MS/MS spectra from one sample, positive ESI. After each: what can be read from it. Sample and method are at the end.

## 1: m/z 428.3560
79.054   10 C6H7+
81.070   83 C6H9+
83.086   50 C6H11+
91.055   8 C7H7+
93.070   21 C7H9+
95.086   100 C7H11+
97.065   9 C6H9O+
97.101   41 C7H13+
100.076   12 C5H10NO+
105.070   14 C8H9+
107.086   18 C8H11+
109.101   62 C8H13+
111.081   9 C7H11O+
111.117   21 C8H15+
114.091   15 C6H12NO+
119.086   13 C9H11+
121.101   31 C9H13+
123.117   39 C9H15+
128.108   8 C7H14NO+
133.101   19 C10H13+
135.117   26 C10H15+
137.132   15 C10H17+
139.112   8 C9H15O+
147.117   19 C11H15+
149.133   15 C11H17+
151.148   10 C11H19+
161.133   21 C12H17+
163.148   9 C12H19+
175.148   11 C13H19+
184.170   8 C11H22NO+
189.165   8 C14H21+
301.289   41 C22H37+ (loss of C3H13NO2S)
319.300   89 C22H39O+ (loss of C3H11NOS)
336.327   52 C22H42NO+ (loss of C3H8OS)
351.272   27 C22H39OS+ (loss of C3H11NO)
396.330   34 C24H46NOS+ (loss of CH4O)
Annotation: Best formula C25H49NO2S as [M+H]+; not identified further. RT 11.7 min.

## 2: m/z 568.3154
81.070   9 C6H9+
85.065   5 C5H9O+
87.044   9 C4H7O2+
89.060   100 C4H9O2+
91.054   5 C7H7+
93.070   9 C7H9+
95.085   9 C7H11+
98.071   5
107.086   6 C8H11+
109.102   6 C8H13+
119.085   5 C9H11+
121.065   59 C8H9O+
121.101   6 C9H13+
123.117   4
125.096   5 C8H13O+
133.086   74 C6H13O3+
135.080   4 C9H11O+
135.117   4 C10H15+
137.096   4
147.081   18 C10H11O+
149.096   7 C10H13O+
157.102   4 C12H13+
159.116   4
163.111   5 C11H15O+
165.091   48 C10H13O2+
177.112   18 C8H17O4+
209.117   19 C12H17O3+
233.190   28 C16H25O+
271.155   5
277.216   40 C18H29O2+
315.180   5 C16H27O6+
321.242   6 C20H33O3+
359.206   73 C18H31O7+
471.332   89 C26H47O7+ (loss of H3NO3S)
471.400   4
488.359   32 C26H50NO7+ (loss of SO3)
Annotation: Ion formula C26H50NO10S+; adduct and structure open. Class: Benzene and substituted derivatives. Estimated probability 0.98. RT 11.8 min.

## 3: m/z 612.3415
79.055   4 C6H7+
87.044   10 C4H7O2+
89.060   90 C4H9O2+
93.070   14 C7H9+
95.049   4
95.085   5 C7H11+
121.065   38 C8H9O+
121.101   6 C9H13+
131.070   5 C6H11O3+
133.086   84 C6H13O3+
135.080   4 C9H11O+
147.081   20 C10H11O+
159.118   5 C12H15+
163.111   6 C11H15O+
165.091   36 C10H13O2+
177.113   24 C8H17O4+
185.154   6 C11H21O2+
191.106   4 C12H15O2+
204.094   4
209.118   18 C12H17O3+
233.190   41 C16H25O+
266.839   4
277.217   56 C18H29O2+
315.182   5
321.242   15 C20H33O3+
403.233   54 C20H35O8+
492.162   5
515.358   100 C28H51O8+ (loss of H3NO3S)
532.385   60 C28H54NO8+ (loss of SO3)
Annotation: Ion formula C28H54NO11S+; adduct and structure open. Class: Benzene and substituted derivatives. Estimated probability 0.97. RT 11.9 min.

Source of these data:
Source given for the study: environmental samples
MS platform: Q Exactive
Study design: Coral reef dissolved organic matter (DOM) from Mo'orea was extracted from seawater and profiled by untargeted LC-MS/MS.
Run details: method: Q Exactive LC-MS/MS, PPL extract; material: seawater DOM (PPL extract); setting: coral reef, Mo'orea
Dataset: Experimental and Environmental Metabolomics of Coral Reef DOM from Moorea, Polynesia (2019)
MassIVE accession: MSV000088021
